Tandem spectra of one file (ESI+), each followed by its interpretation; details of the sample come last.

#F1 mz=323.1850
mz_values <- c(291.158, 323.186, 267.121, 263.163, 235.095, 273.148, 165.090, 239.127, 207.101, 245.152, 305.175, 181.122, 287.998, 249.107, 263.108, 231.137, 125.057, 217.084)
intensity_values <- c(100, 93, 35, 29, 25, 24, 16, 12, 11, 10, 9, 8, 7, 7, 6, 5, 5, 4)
C18H27O5+; most likely C18H26O5 as [M+H]+. No structure assigned. It comes off at 542 s.
Fragment ions: 323.186 C18H27O5+ precursor; 291.158 C17H23O4+ loss of CH4O; 273.148 C17H21O3+ loss of CH6O2; 267.121 C14H19O5+ loss of C4H8; 263.163 C16H23O3+ loss of C2H4O2; 245.152 C16H21O2+ loss of C2H6O3; 239.127 C13H19O4+ loss of C5H8O; 235.095 C13H15O4+ loss of C5H12O; 231.137 C15H19O2+ loss of C3H8O3; 207.101 C12H15O3+ loss of C6H12O2; 181.122 C11H17O2+ loss of C7H10O3; 165.090 C10H13O2+ loss of C8H14O3

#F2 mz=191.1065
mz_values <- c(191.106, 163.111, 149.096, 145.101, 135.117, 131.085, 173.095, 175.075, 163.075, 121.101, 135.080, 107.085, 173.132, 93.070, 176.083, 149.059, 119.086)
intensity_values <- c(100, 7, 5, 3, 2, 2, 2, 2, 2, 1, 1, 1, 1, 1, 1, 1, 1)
The ion is C12H15O2+. It comes off at 547 s.
Fragment ions: 191.106 C12H15O2+ precursor; 176.083 C11H12O2+•; 175.075 C11H11O2+ loss of CH4; 173.095 C12H13O+ loss of H2O; 163.111 C11H15O+ loss of CO; 163.075 C10H11O2+ loss of C2H4; 149.096 C10H13O+ loss of C2H2O; 149.059 C9H9O2+ loss of C3H6; 145.101 C11H13+ loss of CH2O2; 135.117 C10H15+ loss of C2O2; 135.080 C9H11O+ loss of C3H4O; 131.085 C10H11+ loss of C2H4O2; 121.101 C9H13+ loss of C3H2O2; 119.086 C9H11+ loss of C3H4O2; 107.085 C8H11+ loss of C4H4O2; 93.070 C7H9+ loss of C5H6O2

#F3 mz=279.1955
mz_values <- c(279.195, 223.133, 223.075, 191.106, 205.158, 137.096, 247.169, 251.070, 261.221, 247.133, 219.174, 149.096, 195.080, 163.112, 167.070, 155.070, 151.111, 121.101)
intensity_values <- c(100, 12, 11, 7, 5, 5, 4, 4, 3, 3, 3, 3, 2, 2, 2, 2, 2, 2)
The ion is C17H27O3+. It comes off at 557 s.
Fragment ions: 279.195 C17H27O3+ precursor; 247.169 C16H23O2+ loss of CH4O; 223.133 C13H19O3+ loss of C4H8; 219.174 C15H23O+ loss of C2H4O2; 205.158 C14H21O+ loss of C3H6O2; 191.106 C12H15O2+ loss of C5H12O; 167.070 C9H11O3+ loss of C8H16; 163.112 C11H15O+ loss of C6H12O2; 155.070 C8H11O3+ loss of C9H16; 151.111 C10H15O+ loss of C7H12O2; 149.096 C10H13O+ loss of C7H14O2; 137.096 C9H13O+ loss of C8H14O2; 121.101 C9H13+ loss of C8H14O3

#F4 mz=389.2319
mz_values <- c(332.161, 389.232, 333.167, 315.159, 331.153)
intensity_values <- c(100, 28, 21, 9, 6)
Tentative composition C23H33O5+. It comes off at 543 s.
Fragment ions: 389.232 C23H33O5+ precursor; 332.161 C19H24O5+•; 331.153 C19H23O5+ loss of C4H10; 315.159 C19H23O4+ loss of C4H10O

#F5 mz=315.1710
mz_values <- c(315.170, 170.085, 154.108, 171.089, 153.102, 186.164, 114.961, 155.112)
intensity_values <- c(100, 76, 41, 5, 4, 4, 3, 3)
Unknown. It comes off at 558 s.

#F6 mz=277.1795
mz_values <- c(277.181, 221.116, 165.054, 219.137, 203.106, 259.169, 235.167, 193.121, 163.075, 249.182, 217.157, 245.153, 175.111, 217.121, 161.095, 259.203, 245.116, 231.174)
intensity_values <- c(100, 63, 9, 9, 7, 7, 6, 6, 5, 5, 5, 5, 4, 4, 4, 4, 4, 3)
Unassigned. It comes off at 569 s.

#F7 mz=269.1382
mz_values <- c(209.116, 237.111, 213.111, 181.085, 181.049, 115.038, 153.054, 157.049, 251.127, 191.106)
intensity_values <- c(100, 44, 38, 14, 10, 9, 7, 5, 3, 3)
The ion is C14H21O5+. It comes off at 545 s.
Fragment ions: 237.111 C13H17O4+ loss of CH4O; 213.111 C11H17O4+ loss of C3H4O; 209.116 C12H17O3+ loss of C2H4O2; 181.085 C10H13O3+ loss of C4H8O2; 181.049 C9H9O4+ loss of C5H12O; 157.049 C7H9O4+ loss of C7H12O; 153.054 C8H9O3+ loss of C6H12O2; 115.038 C5H7O3+ loss of C9H14O2

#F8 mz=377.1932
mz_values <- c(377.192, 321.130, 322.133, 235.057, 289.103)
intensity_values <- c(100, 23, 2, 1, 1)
The ion is C19H30NaO6+. It comes off at 561 s.
Fragment ions: 377.192 C19H30NaO6+ precursor; 321.130 C15H22NaO6+ loss of C4H8; 289.103 C14H18NaO5+ loss of C5H12O; 235.057 C10H12NaO5+ loss of C9H18O

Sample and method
Source given for the study: environmental samples
Acquired on: LTQ Orbitrap Elite
Material: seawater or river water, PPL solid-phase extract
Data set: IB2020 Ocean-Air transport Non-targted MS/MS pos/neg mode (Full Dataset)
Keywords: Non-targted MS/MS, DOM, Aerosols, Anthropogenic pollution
